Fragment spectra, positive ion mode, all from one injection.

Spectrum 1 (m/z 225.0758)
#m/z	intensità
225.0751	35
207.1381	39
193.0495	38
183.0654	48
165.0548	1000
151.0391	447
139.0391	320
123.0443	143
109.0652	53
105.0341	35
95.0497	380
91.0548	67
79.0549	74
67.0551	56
Ion formula C11H13O5+; adduct and structure open. Estimated probability 1.00. CE 27.5.
Peaks:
- 225.0751 = C11H13O5+ precursor
- 183.0654 = C9H11O4+ loss of C2H2O
- 165.0548 = C9H9O3+ loss of C2H4O2
- 151.0391 = C8H7O3+ loss of C3H6O2
- 139.0391 = C7H7O3+ loss of C4H6O2
- 123.0443 = C7H7O2+
- 109.0652 = C7H9O+
- 95.0497 = C6H7O+
- 91.0548 = C7H7+
- 79.0549 = C6H7+
- 67.0551 = C5H7+

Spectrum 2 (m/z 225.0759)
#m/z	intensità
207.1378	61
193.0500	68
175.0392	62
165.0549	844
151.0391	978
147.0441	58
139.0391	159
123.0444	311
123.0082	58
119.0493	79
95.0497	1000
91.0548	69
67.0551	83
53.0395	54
Ion formula C11H13O5+; adduct and structure open. Estimated probability 1.00. CE 27.5.
Peaks:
- 193.0500 = C10H9O4+ loss of CH4O
- 175.0392 = C10H7O3+ loss of CH6O2
- 165.0549 = C9H9O3+ loss of C2H4O2
- 151.0391 = C8H7O3+ loss of C3H6O2
- 147.0441 = C9H7O2+ loss of C2H6O3
- 139.0391 = C7H7O3+ loss of C4H6O2
- 123.0444 = C7H7O2+
- 119.0493 = C8H7O+
- 95.0497 = C6H7O+
- 91.0548 = C7H7+
- 67.0551 = C5H7+
- 53.0395 = C4H5+
Candidates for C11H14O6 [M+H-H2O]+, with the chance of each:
- Elenolic acid, COC(=O)C1=COC(C)C(C=O)C1CC(=O)O (0.15)
- none of these (0.85)

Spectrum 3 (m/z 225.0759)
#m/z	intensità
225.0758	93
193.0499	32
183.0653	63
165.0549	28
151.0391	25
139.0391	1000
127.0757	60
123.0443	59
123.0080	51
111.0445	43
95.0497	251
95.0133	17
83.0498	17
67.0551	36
Ion formula C11H13O5+; adduct and structure open. Estimated probability 1.00. CE 27.5.
Peaks:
- 225.0758 = C11H13O5+ precursor
- 183.0653 = C9H11O4+ loss of C2H2O
- 139.0391 = C7H7O3+ loss of C4H6O2
- 127.0757 = C7H11O2+ loss of C4H2O3
- 123.0443 = C7H7O2+
- 111.0445 = C6H7O2+
- 95.0497 = C6H7O+

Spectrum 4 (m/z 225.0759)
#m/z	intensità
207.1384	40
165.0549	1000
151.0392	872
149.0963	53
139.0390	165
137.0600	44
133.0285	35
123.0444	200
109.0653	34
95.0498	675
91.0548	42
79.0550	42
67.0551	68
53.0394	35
Ion formula C11H13O5+; adduct and structure open. Estimated probability 1.00. CE 27.5.
Peaks:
- 165.0549 = C9H9O3+ loss of C2H4O2
- 151.0392 = C8H7O3+ loss of C3H6O2
- 139.0390 = C7H7O3+ loss of C4H6O2
- 137.0600 = C8H9O2+ loss of C3H4O3
- 123.0444 = C7H7O2+
- 95.0498 = C6H7O+
- 91.0548 = C7H7+
- 79.0550 = C6H7+
- 67.0551 = C5H7+
Candidates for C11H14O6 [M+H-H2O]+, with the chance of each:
- Elenolic acid, COC(=O)C1=COC(C)C(C=O)C1CC(=O)O (0.15)
- none of these (0.85)

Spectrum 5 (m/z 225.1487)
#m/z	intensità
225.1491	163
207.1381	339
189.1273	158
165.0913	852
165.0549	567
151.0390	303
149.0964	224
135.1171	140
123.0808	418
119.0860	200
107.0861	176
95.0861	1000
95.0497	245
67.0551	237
C13H21O3+; most likely C13H20O3 as [M+H]+. No structure assigned. Estimated probability 0.90. CE 27.5.
Peaks:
- 225.1491 = C13H21O3+ precursor
- 207.1381 = C13H19O2+ loss of H2O
- 189.1273 = C13H17O+ loss of 2 H2O
- 165.0913 = C10H13O2+ loss of C3H8O
- 149.0964 = C10H13O+ loss of C3H8O2
- 135.1171 = C10H15+ loss of C3H6O3
- 123.0808 = C8H11O+
- 119.0860 = C9H11+
- 107.0861 = C8H11+
- 95.0861 = C7H11+
- 95.0497 = C6H7O+
- 67.0551 = C5H7+

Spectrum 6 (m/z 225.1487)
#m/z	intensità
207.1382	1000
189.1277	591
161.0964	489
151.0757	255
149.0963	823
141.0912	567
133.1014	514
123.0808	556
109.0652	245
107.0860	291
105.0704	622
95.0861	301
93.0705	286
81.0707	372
Ion formula C13H21O3+; adduct and structure open. Estimated probability 1.00. CE 27.5.
Peaks:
- 207.1382 = C13H19O2+ loss of H2O
- 189.1277 = C13H17O+ loss of 2 H2O
- 161.0964 = C11H13O+ loss of C2H8O2
- 151.0757 = C9H11O2+ loss of C4H10O
- 149.0963 = C10H13O+ loss of C3H8O2
- 141.0912 = C8H13O2+ loss of C5H8O
- 133.1014 = C10H13+ loss of C3H8O3
- 123.0808 = C8H11O+
- 109.0652 = C7H9O+
- 107.0860 = C8H11+
- 105.0704 = C8H9+
- 95.0861 = C7H11+
- 93.0705 = C7H9+
- 81.0707 = C6H9+

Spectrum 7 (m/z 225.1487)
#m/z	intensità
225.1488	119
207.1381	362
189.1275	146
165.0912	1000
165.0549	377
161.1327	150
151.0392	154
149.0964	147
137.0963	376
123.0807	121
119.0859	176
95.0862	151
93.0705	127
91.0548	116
C13H21O3+; most likely C13H20O3 as [M+H]+. No structure assigned. Estimated probability 0.94. CE 27.5.
Peaks:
- 225.1488 = C13H21O3+ precursor
- 207.1381 = C13H19O2+ loss of H2O
- 189.1275 = C13H17O+ loss of 2 H2O
- 165.0912 = C10H13O2+ loss of C3H8O
- 161.1327 = C12H17+ loss of CH2O2 + H2O
- 149.0964 = C10H13O+ loss of C3H8O2
- 137.0963 = C9H13O+ loss of C4H8O2
- 123.0807 = C8H11O+
- 119.0859 = C9H11+
- 95.0862 = C7H11+
- 93.0705 = C7H9+
- 91.0548 = C7H7+

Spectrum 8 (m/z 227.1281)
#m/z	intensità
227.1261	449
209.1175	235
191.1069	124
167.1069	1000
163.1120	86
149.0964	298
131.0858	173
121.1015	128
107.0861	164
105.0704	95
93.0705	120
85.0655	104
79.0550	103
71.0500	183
C12H19O4+; most likely C12H18O4 as [M+H]+. No structure assigned. Estimated probability 0.93. CE 27.5.
Peaks:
- 227.1261 = C12H19O4+ precursor
- 209.1175 = C12H17O3+ loss of H2O
- 191.1069 = C12H15O2+ loss of 2 H2O
- 167.1069 = C10H15O2+ loss of C2H4O2
- 163.1120 = C11H15O+ loss of CH2O2 + H2O
- 149.0964 = C10H13O+ loss of C2H6O3
- 131.0858 = C10H11+ loss of C2H8O4
- 121.1015 = C9H13+
- 107.0861 = C8H11+
- 105.0704 = C8H9+
- 93.0705 = C7H9+
- 85.0655 = C5H9O+
- 79.0550 = C6H7+
- 71.0500 = C4H7O+

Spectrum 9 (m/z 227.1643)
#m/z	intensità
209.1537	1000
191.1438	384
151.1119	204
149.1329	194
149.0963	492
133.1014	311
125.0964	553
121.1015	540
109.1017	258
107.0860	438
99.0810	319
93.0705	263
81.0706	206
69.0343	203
Ion formula C13H23O3+; adduct and structure open. Estimated probability 1.00. CE 27.5.
Peaks:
- 209.1537 = C13H21O2+ loss of H2O
- 191.1438 = C13H19O+ loss of 2 H2O
- 151.1119 = C10H15O+ loss of C3H8O2
- 149.1329 = C11H17+ loss of C2H6O3
- 149.0963 = C10H13O+ loss of C3H10O2
- 133.1014 = C10H13+ loss of C3H10O3
- 125.0964 = C8H13O+
- 121.1015 = C9H13+
- 109.1017 = C8H13+
- 107.0860 = C8H11+
- 99.0810 = C6H11O+
- 93.0705 = C7H9+
- 81.0706 = C6H9+
- 69.0343 = C4H5O+

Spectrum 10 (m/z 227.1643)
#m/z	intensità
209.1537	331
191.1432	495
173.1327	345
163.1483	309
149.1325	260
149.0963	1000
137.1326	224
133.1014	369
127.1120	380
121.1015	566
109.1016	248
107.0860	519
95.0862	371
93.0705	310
C13H23O3+; most likely C13H22O3 as [M+H]+. No structure assigned. Estimated probability 0.94. CE 27.5.
Peaks:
- 209.1537 = C13H21O2+ loss of H2O
- 191.1432 = C13H19O+ loss of 2 H2O
- 173.1327 = C13H17+ loss of 3 H2O
- 163.1483 = C12H19+ loss of CH2O2 + H2O
- 149.1325 = C11H17+ loss of C2H6O3
- 149.0963 = C10H13O+ loss of C3H10O2
- 137.1326 = C10H17+ loss of C3H6O3
- 133.1014 = C10H13+ loss of C3H10O3
- 127.1120 = C8H15O+
- 121.1015 = C9H13+
- 109.1016 = C8H13+
- 107.0860 = C8H11+
- 95.0862 = C7H11+
- 93.0705 = C7H9+

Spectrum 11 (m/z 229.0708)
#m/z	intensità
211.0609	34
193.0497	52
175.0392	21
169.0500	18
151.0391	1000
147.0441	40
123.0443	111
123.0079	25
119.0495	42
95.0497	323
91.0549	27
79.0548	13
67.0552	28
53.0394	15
C10H13O6+; most likely C10H12O6 as [M+H]+. No structure assigned. Estimated probability 0.97. CE 27.5.
Peaks:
- 193.0497 = C10H9O4+ loss of 2 H2O
- 151.0391 = C8H7O3+ loss of C2H6O3
- 147.0441 = C9H7O2+ loss of CH6O4
- 123.0443 = C7H7O2+
- 119.0495 = C8H7O+
- 95.0497 = C6H7O+

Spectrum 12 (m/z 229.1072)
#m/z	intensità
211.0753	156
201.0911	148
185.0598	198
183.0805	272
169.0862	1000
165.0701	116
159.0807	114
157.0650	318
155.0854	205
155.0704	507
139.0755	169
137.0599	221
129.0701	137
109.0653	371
Ion formula C11H17O5+; adduct and structure open. Estimated probability 0.99. CE 27.5.
Peaks:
- 169.0862 = C9H13O3+ loss of C2H4O2
- 157.0650 = C11H9O+ loss of H8O4
- 155.0704 = C8H11O3+ loss of C3H6O2
- 139.0755 = C8H11O2+ loss of C3H6O3
- 137.0599 = C8H9O2+ loss of C3H8O3
- 129.0701 = C10H9+
- 109.0653 = C7H9O+

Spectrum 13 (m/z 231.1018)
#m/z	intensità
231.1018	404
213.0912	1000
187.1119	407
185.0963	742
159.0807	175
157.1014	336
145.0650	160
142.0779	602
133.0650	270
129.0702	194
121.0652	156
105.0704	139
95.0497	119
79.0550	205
Ion formula C14H15O3+; adduct and structure open. Estimated probability 1.00. CE 27.5.
Peaks:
- 231.1018 = C14H15O3+ precursor
- 213.0912 = C14H13O2+ loss of H2O
- 187.1119 = C13H15O+ loss of CO2
- 185.0963 = C13H13O+ loss of CH2O2
- 159.0807 = C11H11O+ loss of C3H4O2
- 157.1014 = C12H13+ loss of C2H2O3
- 145.0650 = C10H9O+ loss of C4H6O2
- 142.0779 = C11H10+•
- 133.0650 = C9H9O+ loss of C5H6O2
- 129.0702 = C10H9+
- 121.0652 = C8H9O+
- 105.0704 = C8H9+
- 95.0497 = C6H7O+
- 79.0550 = C6H7+

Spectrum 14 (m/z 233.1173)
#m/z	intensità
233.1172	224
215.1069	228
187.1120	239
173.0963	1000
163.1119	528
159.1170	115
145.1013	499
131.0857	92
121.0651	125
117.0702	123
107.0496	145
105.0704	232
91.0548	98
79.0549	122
Ion formula C14H17O3+; adduct and structure open. Estimated probability 1.00. CE 27.5.
Peaks:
- 233.1172 = C14H17O3+ precursor
- 215.1069 = C14H15O2+ loss of H2O
- 187.1120 = C13H15O+ loss of CH2O2
- 173.0963 = C12H13O+ loss of C2H4O2
- 163.1119 = C11H15O+ loss of C3H2O2
- 159.1170 = C12H15+ loss of C2H2O3
- 145.1013 = C11H13+ loss of C3H4O3
- 131.0857 = C10H11+
- 121.0651 = C8H9O+
- 117.0702 = C9H9+
- 107.0496 = C7H7O+
- 105.0704 = C8H9+
- 91.0548 = C7H7+
- 79.0549 = C6H7+

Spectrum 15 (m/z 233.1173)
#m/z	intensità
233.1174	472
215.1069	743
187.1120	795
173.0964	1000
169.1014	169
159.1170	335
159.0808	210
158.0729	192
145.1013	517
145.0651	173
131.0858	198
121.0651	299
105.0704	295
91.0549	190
Ion formula C14H17O3+; adduct and structure open. Estimated probability 1.00. CE 27.5.
Peaks:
- 233.1174 = C14H17O3+ precursor
- 215.1069 = C14H15O2+ loss of H2O
- 187.1120 = C13H15O+ loss of CH2O2
- 173.0964 = C12H13O+ loss of C2H4O2
- 169.1014 = C13H13+ loss of CH2O2 + H2O
- 159.1170 = C12H15+ loss of C2H2O3
- 159.0808 = C11H11O+ loss of C3H6O2
- 158.0729 = C11H10O+•
- 145.1013 = C11H13+ loss of C3H4O3
- 145.0651 = C10H9O+ loss of C4H8O2
- 131.0858 = C10H11+
- 121.0651 = C8H9O+
- 105.0704 = C8H9+
- 91.0549 = C7H7+

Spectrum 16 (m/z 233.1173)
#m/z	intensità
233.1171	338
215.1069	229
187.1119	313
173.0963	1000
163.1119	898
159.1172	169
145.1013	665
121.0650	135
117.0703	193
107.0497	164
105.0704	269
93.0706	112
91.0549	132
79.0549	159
Ion formula C14H17O3+; adduct and structure open. Estimated probability 1.00. CE 27.5.
Peaks:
- 233.1171 = C14H17O3+ precursor
- 215.1069 = C14H15O2+ loss of H2O
- 187.1119 = C13H15O+ loss of CH2O2
- 173.0963 = C12H13O+ loss of C2H4O2
- 163.1119 = C11H15O+ loss of C3H2O2
- 159.1172 = C12H15+ loss of C2H2O3
- 145.1013 = C11H13+ loss of C3H4O3
- 121.0650 = C8H9O+
- 117.0703 = C9H9+
- 107.0497 = C7H7O+
- 105.0704 = C8H9+
- 93.0706 = C7H9+
- 91.0549 = C7H7+
- 79.0549 = C6H7+

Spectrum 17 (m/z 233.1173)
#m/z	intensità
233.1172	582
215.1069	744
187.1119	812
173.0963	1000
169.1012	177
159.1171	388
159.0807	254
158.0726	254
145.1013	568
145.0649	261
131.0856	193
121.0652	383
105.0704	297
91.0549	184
Ion formula C14H17O3+; adduct and structure open. Estimated probability 1.00. CE 27.5.
Peaks:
- 233.1172 = C14H17O3+ precursor
- 215.1069 = C14H15O2+ loss of H2O
- 187.1119 = C13H15O+ loss of CH2O2
- 173.0963 = C12H13O+ loss of C2H4O2
- 169.1012 = C13H13+ loss of CH2O2 + H2O
- 159.1171 = C12H15+ loss of C2H2O3
- 159.0807 = C11H11O+ loss of C3H6O2
- 158.0726 = C11H10O+•
- 145.1013 = C11H13+ loss of C3H4O3
- 145.0649 = C10H9O+ loss of C4H8O2
- 131.0856 = C10H11+
- 121.0652 = C8H9O+
- 105.0704 = C8H9+
- 91.0549 = C7H7+

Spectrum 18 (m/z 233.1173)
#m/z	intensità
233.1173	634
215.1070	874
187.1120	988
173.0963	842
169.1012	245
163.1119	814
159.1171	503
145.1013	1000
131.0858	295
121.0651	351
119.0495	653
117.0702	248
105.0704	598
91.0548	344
Ion formula C14H17O3+; adduct and structure open. Estimated probability 1.00. CE 27.5.
Peaks:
- 233.1173 = C14H17O3+ precursor
- 215.1070 = C14H15O2+ loss of H2O
- 187.1120 = C13H15O+ loss of CH2O2
- 173.0963 = C12H13O+ loss of C2H4O2
- 169.1012 = C13H13+ loss of CH2O2 + H2O
- 163.1119 = C11H15O+ loss of C3H2O2
- 159.1171 = C12H15+ loss of C2H2O3
- 145.1013 = C11H13+ loss of C3H4O3
- 131.0858 = C10H11+
- 121.0651 = C8H9O+
- 119.0495 = C8H7O+
- 117.0702 = C9H9+
- 105.0704 = C8H9+
- 91.0548 = C7H7+

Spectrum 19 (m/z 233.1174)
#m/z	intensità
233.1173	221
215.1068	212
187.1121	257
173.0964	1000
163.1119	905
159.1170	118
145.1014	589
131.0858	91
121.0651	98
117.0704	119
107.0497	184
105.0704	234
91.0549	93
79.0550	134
Ion formula C14H17O3+; adduct and structure open. Estimated probability 1.00. CE 27.5.
Peaks:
- 233.1173 = C14H17O3+ precursor
- 215.1068 = C14H15O2+ loss of H2O
- 187.1121 = C13H15O+ loss of CH2O2
- 173.0964 = C12H13O+ loss of C2H4O2
- 163.1119 = C11H15O+ loss of C3H2O2
- 159.1170 = C12H15+ loss of C2H2O3
- 145.1014 = C11H13+ loss of C3H4O3
- 131.0858 = C10H11+
- 121.0651 = C8H9O+
- 117.0704 = C9H9+
- 107.0497 = C7H7O+
- 105.0704 = C8H9+
- 91.0549 = C7H7+
- 79.0550 = C6H7+

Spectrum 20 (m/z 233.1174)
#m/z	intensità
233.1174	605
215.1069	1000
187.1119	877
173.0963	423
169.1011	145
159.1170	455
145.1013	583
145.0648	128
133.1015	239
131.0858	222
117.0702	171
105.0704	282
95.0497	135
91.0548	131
Ion formula C14H17O3+; adduct and structure open. Estimated probability 1.00. CE 27.5.
Peaks:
- 233.1174 = C14H17O3+ precursor
- 215.1069 = C14H15O2+ loss of H2O
- 187.1119 = C13H15O+ loss of CH2O2
- 173.0963 = C12H13O+ loss of C2H4O2
- 169.1011 = C13H13+ loss of CH2O2 + H2O
- 159.1170 = C12H15+ loss of C2H2O3
- 145.1013 = C11H13+ loss of C3H4O3
- 145.0648 = C10H9O+ loss of C4H8O2
- 133.1015 = C10H13+
- 131.0858 = C10H11+
- 117.0702 = C9H9+
- 105.0704 = C8H9+
- 95.0497 = C6H7O+
- 91.0548 = C7H7+

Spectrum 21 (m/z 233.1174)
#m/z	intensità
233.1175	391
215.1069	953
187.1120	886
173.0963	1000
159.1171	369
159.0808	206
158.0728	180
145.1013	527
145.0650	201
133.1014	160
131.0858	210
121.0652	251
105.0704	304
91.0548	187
C14H17O3+; most likely C14H16O3 as [M+H]+. No structure assigned. Estimated probability 0.78. CE 27.5.
Peaks:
- 233.1175 = C14H17O3+ precursor
- 215.1069 = C14H15O2+ loss of H2O
- 187.1120 = C13H15O+ loss of CH2O2
- 173.0963 = C12H13O+ loss of C2H4O2
- 159.1171 = C12H15+ loss of C2H2O3
- 159.0808 = C11H11O+ loss of C3H6O2
- 158.0728 = C11H10O+•
- 145.1013 = C11H13+ loss of C3H4O3
- 145.0650 = C10H9O+ loss of C4H8O2
- 133.1014 = C10H13+
- 131.0858 = C10H11+
- 121.0652 = C8H9O+
- 105.0704 = C8H9+
- 91.0548 = C7H7+

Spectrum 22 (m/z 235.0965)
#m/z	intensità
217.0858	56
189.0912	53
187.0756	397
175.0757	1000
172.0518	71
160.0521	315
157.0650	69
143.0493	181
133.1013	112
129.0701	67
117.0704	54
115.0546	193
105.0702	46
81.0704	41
Ion formula C13H15O4+; adduct and structure open. Estimated probability 1.00. CE 27.5.
Peaks:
- 217.0858 = C13H13O3+ loss of H2O
- 189.0912 = C12H13O2+ loss of CH2O2
- 187.0756 = C12H11O2+ loss of CH4O2
- 175.0757 = C11H11O2+ loss of C2H4O2
- 160.0521 = C10H8O2+•
- 157.0650 = C11H9O+ loss of C2H6O3
- 143.0493 = C10H7O+ loss of C3H8O3
- 133.1013 = C10H13+
- 129.0701 = C10H9+
- 117.0704 = C9H9+
- 115.0546 = C9H7+
- 105.0702 = C8H9+
- 81.0704 = C6H9+

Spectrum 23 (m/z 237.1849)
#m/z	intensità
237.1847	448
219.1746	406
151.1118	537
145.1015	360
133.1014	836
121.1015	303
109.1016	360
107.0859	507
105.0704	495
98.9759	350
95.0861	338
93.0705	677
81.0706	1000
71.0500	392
Ion formula C15H25O2+; adduct and structure open. Estimated probability 1.00. CE 27.5.
Peaks:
- 237.1847 = C15H25O2+ precursor
- 219.1746 = C15H23O+ loss of H2O
- 151.1118 = C10H15O+ loss of C5H10O
- 133.1014 = C10H13+
- 121.1015 = C9H13+
- 109.1016 = C8H13+
- 107.0859 = C8H11+
- 105.0704 = C8H9+
- 95.0861 = C7H11+
- 93.0705 = C7H9+
- 81.0706 = C6H9+
- 71.0500 = C4H7O+

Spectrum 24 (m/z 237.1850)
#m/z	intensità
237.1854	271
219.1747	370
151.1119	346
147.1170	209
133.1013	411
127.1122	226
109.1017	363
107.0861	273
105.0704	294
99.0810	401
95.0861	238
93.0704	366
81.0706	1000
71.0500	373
Ion formula C15H25O2+; adduct and structure open. Estimated probability 1.00. CE 27.5.
Peaks:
- 237.1854 = C15H25O2+ precursor
- 219.1747 = C15H23O+ loss of H2O
- 151.1119 = C10H15O+ loss of C5H10O
- 147.1170 = C11H15+ loss of C4H10O2
- 133.1013 = C10H13+
- 127.1122 = C8H15O+
- 109.1017 = C8H13+
- 107.0861 = C8H11+
- 105.0704 = C8H9+
- 99.0810 = C6H11O+
- 95.0861 = C7H11+
- 93.0704 = C7H9+
- 81.0706 = C6H9+
- 71.0500 = C4H7O+

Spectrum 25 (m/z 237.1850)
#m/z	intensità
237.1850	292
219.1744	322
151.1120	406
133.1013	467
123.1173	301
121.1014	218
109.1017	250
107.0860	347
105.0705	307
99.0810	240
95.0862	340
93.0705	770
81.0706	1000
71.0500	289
Ion formula C15H25O2+; adduct and structure open. Estimated probability 1.00. CE 27.5.
Peaks:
- 237.1850 = C15H25O2+ precursor
- 219.1744 = C15H23O+ loss of H2O
- 151.1120 = C10H15O+ loss of C5H10O
- 133.1013 = C10H13+
- 123.1173 = C9H15+
- 121.1014 = C9H13+
- 109.1017 = C8H13+
- 107.0860 = C8H11+
- 105.0705 = C8H9+
- 99.0810 = C6H11O+
- 95.0862 = C7H11+
- 93.0705 = C7H9+
- 81.0706 = C6H9+
- 71.0500 = C4H7O+

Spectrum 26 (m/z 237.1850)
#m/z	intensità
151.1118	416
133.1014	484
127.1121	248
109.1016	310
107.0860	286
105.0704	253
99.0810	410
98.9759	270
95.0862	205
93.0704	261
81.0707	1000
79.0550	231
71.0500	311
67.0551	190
Ion formula C15H25O2+; adduct and structure open. Estimated probability 1.00. CE 27.5.
Peaks:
- 151.1118 = C10H15O+ loss of C5H10O
- 133.1014 = C10H13+
- 127.1121 = C8H15O+
- 109.1016 = C8H13+
- 107.0860 = C8H11+
- 105.0704 = C8H9+
- 99.0810 = C6H11O+
- 95.0862 = C7H11+
- 93.0704 = C7H9+
- 81.0707 = C6H9+
- 79.0550 = C6H7+
- 71.0500 = C4H7O+
- 67.0551 = C5H7+

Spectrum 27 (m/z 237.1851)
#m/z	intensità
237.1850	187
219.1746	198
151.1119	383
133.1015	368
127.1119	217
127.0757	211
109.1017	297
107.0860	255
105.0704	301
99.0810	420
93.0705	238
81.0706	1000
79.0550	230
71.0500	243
Ion formula C15H25O2+; adduct and structure open. Estimated probability 1.00. CE 27.5.
Peaks:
- 237.1850 = C15H25O2+ precursor
- 219.1746 = C15H23O+ loss of H2O
- 151.1119 = C10H15O+ loss of C5H10O
- 133.1015 = C10H13+
- 127.1119 = C8H15O+
- 127.0757 = C7H11O2+
- 109.1017 = C8H13+
- 107.0860 = C8H11+
- 105.0704 = C8H9+
- 99.0810 = C6H11O+
- 93.0705 = C7H9+
- 81.0706 = C6H9+
- 79.0550 = C6H7+
- 71.0500 = C4H7O+

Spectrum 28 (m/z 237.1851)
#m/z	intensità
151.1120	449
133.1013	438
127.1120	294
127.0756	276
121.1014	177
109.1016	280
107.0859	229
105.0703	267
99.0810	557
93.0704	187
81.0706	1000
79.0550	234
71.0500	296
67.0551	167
Ion formula C15H25O2+; adduct and structure open. Estimated probability 1.00. CE 27.5.
Peaks:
- 151.1120 = C10H15O+ loss of C5H10O
- 133.1013 = C10H13+
- 127.1120 = C8H15O+
- 127.0756 = C7H11O2+
- 121.1014 = C9H13+
- 109.1016 = C8H13+
- 107.0859 = C8H11+
- 105.0703 = C8H9+
- 99.0810 = C6H11O+
- 93.0704 = C7H9+
- 81.0706 = C6H9+
- 79.0550 = C6H7+
- 71.0500 = C4H7O+
- 67.0551 = C5H7+

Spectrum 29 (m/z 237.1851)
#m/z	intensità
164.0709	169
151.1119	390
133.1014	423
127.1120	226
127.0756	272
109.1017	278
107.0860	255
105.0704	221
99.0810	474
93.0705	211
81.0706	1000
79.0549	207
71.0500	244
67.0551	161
Ion formula C15H25O2+; adduct and structure open. Estimated probability 1.00. CE 27.5.
Peaks:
- 151.1119 = C10H15O+ loss of C5H10O
- 133.1014 = C10H13+
- 127.1120 = C8H15O+
- 127.0756 = C7H11O2+
- 109.1017 = C8H13+
- 107.0860 = C8H11+
- 105.0704 = C8H9+
- 99.0810 = C6H11O+
- 93.0705 = C7H9+
- 81.0706 = C6H9+
- 79.0549 = C6H7+
- 71.0500 = C4H7O+
- 67.0551 = C5H7+

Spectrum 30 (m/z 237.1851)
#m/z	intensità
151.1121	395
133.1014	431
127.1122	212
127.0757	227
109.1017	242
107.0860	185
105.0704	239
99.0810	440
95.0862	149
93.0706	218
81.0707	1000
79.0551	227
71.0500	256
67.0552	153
Ion formula C15H25O2+; adduct and structure open. Estimated probability 1.00. CE 27.5.
Peaks:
- 151.1121 = C10H15O+ loss of C5H10O
- 133.1014 = C10H13+
- 127.1122 = C8H15O+
- 127.0757 = C7H11O2+
- 109.1017 = C8H13+
- 107.0860 = C8H11+
- 105.0704 = C8H9+
- 99.0810 = C6H11O+
- 95.0862 = C7H11+
- 93.0706 = C7H9+
- 81.0707 = C6H9+
- 79.0551 = C6H7+
- 71.0500 = C4H7O+
- 67.0552 = C5H7+

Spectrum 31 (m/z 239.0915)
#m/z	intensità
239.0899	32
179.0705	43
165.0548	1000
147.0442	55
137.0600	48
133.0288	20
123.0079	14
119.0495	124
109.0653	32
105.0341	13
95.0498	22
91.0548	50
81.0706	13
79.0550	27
C12H15O5+; most likely C12H14O5 as [M+H]+. No structure assigned. Estimated probability 0.86. CE 27.5.
Peaks:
- 239.0899 = C12H15O5+ precursor
- 179.0705 = C10H11O3+ loss of C2H4O2
- 165.0548 = C9H9O3+ loss of C3H6O2
- 147.0442 = C9H7O2+ loss of C3H8O3
- 137.0600 = C8H9O2+
- 119.0495 = C8H7O+
- 91.0548 = C7H7+

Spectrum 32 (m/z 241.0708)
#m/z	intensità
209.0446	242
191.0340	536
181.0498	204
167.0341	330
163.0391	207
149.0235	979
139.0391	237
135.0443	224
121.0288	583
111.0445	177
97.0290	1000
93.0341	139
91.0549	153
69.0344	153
C11H13O6+; most likely C11H12O6 as [M+H]+. No structure assigned. Estimated probability 0.90. CE 27.5.
Peaks:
- 209.0446 = C10H9O5+ loss of CH4O
- 191.0340 = C10H7O4+ loss of CH6O2
- 181.0498 = C9H9O4+ loss of C2H4O2
- 167.0341 = C8H7O4+ loss of C3H6O2
- 163.0391 = C9H7O3+ loss of C2H6O3
- 149.0235 = C8H5O3+ loss of C3H8O3
- 139.0391 = C7H7O3+
- 135.0443 = C8H7O2+
- 121.0288 = C7H5O2+
- 111.0445 = C6H7O2+
- 97.0290 = C5H5O2+
- 93.0341 = C6H5O+
- 91.0549 = C7H7+
- 69.0344 = C4H5O+
Candidates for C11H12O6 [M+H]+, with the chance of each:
- COC1OC=C2C(=O)OC3C(=O)C(C)(O)C1C23 (0.08)
- COC(=O)C1=COC2OCC3OC(=O)CC1C32 (0.05)
- none of these (0.87)

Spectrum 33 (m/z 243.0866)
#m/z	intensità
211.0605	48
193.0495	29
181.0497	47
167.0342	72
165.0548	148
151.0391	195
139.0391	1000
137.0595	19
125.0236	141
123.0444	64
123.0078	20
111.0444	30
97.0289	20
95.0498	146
C11H15O6+; most likely C11H14O6 as [M+H]+. No structure assigned. Estimated probability 0.96. CE 27.5.
Peaks:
- 211.0605 = C10H11O5+ loss of CH4O
- 181.0497 = C9H9O4+ loss of C2H6O2
- 167.0342 = C8H7O4+ loss of C3H8O2
- 165.0548 = C9H9O3+ loss of C2H6O3
- 151.0391 = C8H7O3+ loss of C3H8O3
- 139.0391 = C7H7O3+
- 125.0236 = C6H5O3+
- 123.0444 = C7H7O2+
- 95.0498 = C6H7O+
Candidates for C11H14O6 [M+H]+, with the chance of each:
- Elenolic acid, COC(=O)C1=COC(C)C(C=O)C1CC(=O)O (0.17)
- COC(=O)C1=COC(O)C2C(C)OC(=O)CC12 (0.10)
- none of these (0.73)

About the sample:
Study organism: Osmanthus fragrans
Instrument: Q Exactive
Study: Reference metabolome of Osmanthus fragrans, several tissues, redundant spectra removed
